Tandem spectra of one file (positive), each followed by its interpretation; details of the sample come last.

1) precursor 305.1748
m/z:107.0856; relInt:24; annotation:C8H11+ loss of C10H14O4 | m/z:109.0648; relInt:20; annotation:C7H9O+ loss of C11H16O3 | m/z:121.1013; relInt:25; annotation:C9H13+ loss of C9H12O4 | m/z:133.1013; relInt:17; annotation:C10H13+ loss of C8H12O4 | m/z:149.0966; relInt:22; annotation:C10H13O+ loss of C8H12O3 | m/z:157.1011; relInt:16; annotation:C12H13+ loss of C6H12O4 | m/z:171.1172; relInt:17; annotation:C13H15+ loss of C5H10O4 | m/z:203.1068; relInt:20; annotation:C13H15O2+ loss of C5H10O2 | m/z:227.1436; relInt:19; annotation:C16H19O+ loss of C2H6O3 | m/z:245.1176; relInt:19; annotation:C15H17O3+ loss of C3H8O | m/z:245.1541; relInt:33; annotation:C16H21O2+ loss of C2H4O2 | m/z:259.1700; relInt:23; annotation:C17H23O2+ loss of CH2O2 | m/z:287.1642; relInt:45; annotation:C18H23O3+ loss of H2O | m/z:305.1736; relInt:100; annotation:C18H25O4+ (precursor)
Interpretation: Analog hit: parthenolide | C=C1C(=O)OC2C1CCC(C)=CCCC1(C)OC21 | [M+H]+ | delta +56.0262 | +C3H4O. Formula C18H24O4, [M+H]+. The formula is firmer than the structure. Eluted at 8.6 min.

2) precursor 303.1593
m/z:83.0857; relInt:8; annotation:C6H11+ | m/z:107.0856; relInt:7; annotation:C8H11+ loss of C10H12O4 | m/z:125.0962; relInt:9; annotation:C8H13O+ loss of C10H10O3 | m/z:161.0598; relInt:7; annotation:C10H9O2+ loss of C8H14O2 | m/z:161.0961; relInt:8; annotation:C11H13O+ loss of C7H10O3 | m/z:177.0547; relInt:7; annotation:C10H9O3+ loss of C8H14O | m/z:201.0910; relInt:18; annotation:C13H13O2+ loss of C5H10O2 | m/z:202.0989; relInt:16; annotation:C13H14O2+• | m/z:203.1067; relInt:31; annotation:C13H15O2+ loss of C5H8O2 | m/z:227.1068; relInt:18; annotation:C15H15O2+ loss of C3H8O2 | m/z:243.1382; relInt:14; annotation:C16H19O2+ loss of C2H4O2 | m/z:245.1174; relInt:76; annotation:C15H17O3+ loss of C3H6O | m/z:261.1488; relInt:19; annotation:C16H21O3+ loss of C2H2O | m/z:303.1594; relInt:100; annotation:C18H23O4+ (precursor)
Interpretation: Ion formula C18H23O4+; adduct and structure open. (p = 1.00). Eluted at 8.6 min.

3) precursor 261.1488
m/z:145.1015; relInt:3; annotation:C11H13+ loss of C5H8O3 | m/z:149.0964; relInt:6; annotation:C10H13O+ loss of C6H8O2 | m/z:159.0807; relInt:5; annotation:C11H11O+ loss of C5H10O2 | m/z:159.1171; relInt:5; annotation:C12H15+ loss of C4H6O3 | m/z:161.0963; relInt:6; annotation:C11H13O+ loss of C5H8O2 | m/z:173.0966; relInt:3; annotation:C12H13O+ loss of C4H8O2 | m/z:173.1327; relInt:4; annotation:C13H17+ loss of C3H4O3 | m/z:177.0911; relInt:8 | m/z:183.1170; relInt:4; annotation:C14H15+ loss of C2H6O3 | m/z:187.1119; relInt:47; annotation:C13H15O+ loss of C3H6O2 | m/z:201.1275; relInt:16; annotation:C14H17O+ loss of C2H4O2 | m/z:229.1222; relInt:4; annotation:C15H17O2+ loss of CH4O | m/z:243.1380; relInt:4; annotation:C16H19O2+ loss of H2O | m/z:261.1489; relInt:100; annotation:C16H21O3+ (precursor)
Interpretation: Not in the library, but it fragments like Leucodin (CC1=C2C(=O)CC(C)=C2C2OC(=O)C(C)C2CC1) offset by +14.0157 = +CH2. Formula C16H20O3, [M+H]+. The formula is firmer than the structure. May be an in-source fragment of scan 2. Eluted at 8.7 min.

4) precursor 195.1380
m/z:89.0598; relInt:11 | m/z:93.0700; relInt:8; annotation:C7H9+ loss of C5H10O2 | m/z:107.0856; relInt:8; annotation:C8H11+ loss of C4H8O2 | m/z:121.1013; relInt:13; annotation:C9H13+ loss of C3H6O2 | m/z:125.0599; relInt:7; annotation:C7H9O2+ loss of C5H10 | m/z:135.0805; relInt:11; annotation:C9H11O+ loss of C3H8O | m/z:135.1169; relInt:8; annotation:C10H15+ loss of C2H4O2 | m/z:139.0754; relInt:33; annotation:C8H11O2+ loss of C4H8 | m/z:145.1013; relInt:33; annotation:C11H13+ loss of CH6O2 | m/z:153.0914; relInt:6; annotation:C9H13O2+ loss of C3H6 | m/z:157.0864; relInt:10 | m/z:163.1119; relInt:13; annotation:C11H15O+ loss of CH4O | m/z:177.1278; relInt:7; annotation:C12H17O+ loss of H2O | m/z:195.1380; relInt:100; annotation:C12H19O2+ (precursor)
Interpretation: Ion formula C12H19O2+; adduct and structure open. (p = 1.00). Eluted at 8.7 min.

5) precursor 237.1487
m/z:105.0701; relInt:3 | m/z:119.0857; relInt:3 | m/z:121.1013; relInt:6; annotation:C9H13+ loss of C5H8O3 | m/z:131.0856; relInt:4 | m/z:133.1012; relInt:4; annotation:C10H13+ loss of C4H8O3 | m/z:149.0963; relInt:3 | m/z:159.1170; relInt:52; annotation:C12H15+ loss of C2H6O3 | m/z:163.0756; relInt:3 | m/z:177.0912; relInt:7; annotation:C11H13O2+ loss of C3H8O | m/z:177.1275; relInt:14; annotation:C12H17O+ loss of C2H4O2 | m/z:187.1122; relInt:2 | m/z:205.1226; relInt:100; annotation:C13H17O2+ loss of CH4O | m/z:219.1382; relInt:9; annotation:C14H19O2+ loss of H2O | m/z:237.1490; relInt:9; annotation:C14H21O3+ (precursor)
Interpretation: Ion formula C14H21O3+; adduct and structure open. (p = 1.00). Eluted at 8.7 min.

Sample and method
Source given for the study: Ocean Environmental Samples
Mass spectrometer: Q Exactive
Study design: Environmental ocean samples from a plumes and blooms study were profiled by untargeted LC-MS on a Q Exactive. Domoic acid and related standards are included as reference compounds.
Run details: method: Q Exactive LC-MS
Title: 220420 PlumesBlooms EnvMetabOrbi
